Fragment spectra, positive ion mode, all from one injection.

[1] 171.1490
>70%: 89.071 [C3H9N2O+ (C6H10 lost)]	171.149 [C9H19N2O+ precursor]
30-70%: 72.045 [C3H6NO+ (C6H13N lost)]
10-30%: 83.086 [C6H11+ (C3H8N2O lost)]
<10%: 55.055	59.061	111.092	124.087
Annotation: Likely formula C9H18N2O ([M+H]+, ion C9H19N2O+). Eluted at 6.8 min.
Possible structures for C9H18N2O [M+H]+ (probability): 3-Cyclohexyl-1,1-dimethylurea, CN(C)C(=O)NC1CCCCC1 (28%); none of these (72%)

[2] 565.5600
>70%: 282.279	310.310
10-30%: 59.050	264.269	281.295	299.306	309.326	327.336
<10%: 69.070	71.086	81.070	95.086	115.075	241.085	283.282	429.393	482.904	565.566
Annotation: Not annotated. Eluted at 6.9 min.

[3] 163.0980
>70%: 122.071 [C6H8N3+ (C2H3N lost)]	163.098 [C8H11N4+ precursor]
30-70%: 54.034 [C3H4N+]	81.045 [C4H5N2+ (C4H6N2 lost)]	82.053	136.087 [C7H10N3+ (HCN lost)]
10-30%: 95.060 [C5H7N2+ (C3H4N2 lost)]	121.064 [C6H7N3+•]	123.079	140.082
<10%: 68.050	80.037	97.076 [C5H9N2+ (C3H2N2 lost)]	98.071 [C4H8N3+ (C4H3N lost)]	120.056 [C6H6N3+ (C2H5N lost)]	121.076	122.097
Annotation: Composition C8H11N4+; not identified further. Eluted at 7.1 min.

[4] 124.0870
>70%: 124.087 [C6H10N3+ precursor]
30-70%: 81.045 [C4H5N2+ (C2H5N lost)]	82.053
10-30%: 83.061 [C4H7N2+ (C2H3N lost)]
<10%: 54.034 [C3H4N+ (C3H6N2 lost)]	56.050 [C3H6N+ (C3H4N2 lost)]	68.050 [C4H6N+ (C2H4N2 lost)]	83.056	84.045	95.060 [C5H7N2+ (CH3N lost)]	96.068	97.076 [C5H9N2+ (HCN lost)]	107.060 [C6H7N2+ (NH3 lost)]
Annotation: Composition C6H10N3+; not identified further. Eluted at 6.8 min.

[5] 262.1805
>70%: 262.180 [C16H24NO2+ precursor]
10-30%: 58.066 [C3H8N+]
<10%: 57.071 [C4H9+]	137.131	189.092 [C12H13O2+ (C4H11N lost)]	245.154 [C16H21O2+ (NH3 lost)]	255.873
Annotation: Composition C16H24NO2+; not identified further. Eluted at 7.1 min.

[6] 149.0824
>70%: 67.030 [C3H3N2+ (C4H6N2 lost)]	105.070
10-30%: 106.073	149.082 [C7H9N4+ precursor]
<10%: 64.928	66.034	91.054	107.060 [C6H7N2+ (CH2N2 lost)]	108.057	108.068	109.076 [C6H9N2+ (CN2 lost)]	122.071 [C6H8N3+ (HCN lost)]	123.965	124.968
Annotation: Composition C7H9N4+; not identified further. Eluted at 6.9 min.
Possible structures for C7H8N4 [M+H]+ (probability): (2,6-dimethylpyrimidin-4-yl)cyanamide, Cc1cc(NC#N)nc(C)n1 (44%); (4,6-Dimethylpyrimidin-2-yl)cyanamide, Cc1cc(C)nc(NC#N)n1 (12%); 5,7-dimethyl-[1,2,4]triazolo[1,5-a]pyrimidine, Cc1cc(C)n2ncnc2n1 (9%); none of these (35%)

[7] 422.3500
>70%: 73.029 [C3H5O2+]	89.060	195.123 [C8H19O5+]
30-70%: 57.070 [C4H9+]	71.086 [C5H11+]	85.101 [C6H13+]	133.086
10-30%: 177.112	223.118 [C9H19O6+]	377.328 [C21H45O5+ (CH3NO lost)]
<10%: 81.070 [C6H9+]	83.086 [C6H11+]	95.086 [C7H11+]	109.101 [C8H13+]	115.964	121.101	127.942	133.975	136.158	143.136	151.096 [C6H15O4+]	192.049	217.159 [C15H21O+]	280.047
Annotation: Likely formula C22H44O6 ([M+NH4]+, ion C22H48NO6+). Likely class: Carboxylic acids and derivatives. Eluted at 6.8 min.
Possible structures for C22H44O6 [M+NH4]+ (probability): CCCCCCCCCCCCCOCCOCCOCCOCCOC=O (in silico) (20%); none of these (80%)

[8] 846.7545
>70%: 87.044 [C4H7O2+]
10-30%: 57.071 [C4H9+]	59.050 [C3H7O+]	67.055 [C5H7+]	81.070 [C6H9+]	83.086 [C6H11+]	95.086 [C7H11+]	97.101 [C7H13+]	109.101 [C8H13+]	121.101	135.117 [C10H15+]	549.489 [C35H65O4+]	573.486 [C37H65O4+]	575.506 [C37H67O4+]
<10%: 55.055	60.045	69.070 [C5H9+]	71.086 [C5H11+]	79.055	85.101	88.048	93.070 [C7H9+]	107.086 [C8H11+]	111.117	113.097	123.117 [C9H15+]	131.044	137.132	153.128	184.075	237.222	263.236	547.472 [C35H63O4+]	574.493	576.508
Annotation: triacylglycerol; TG 50:3; C53H96O6; [M+NH4]+. Sum composition; the individual chains are not resolved. Eluted at 7.0 min.

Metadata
Source: Homo sapiens
Acquired on: Q Exactive
This injection: method: C18 positive ESI, Q Exactive; material: oral cavity; extract: ethanol-water (9:1); clinical group: healthy
Project: Amerindians UrbanizationGradient
Repository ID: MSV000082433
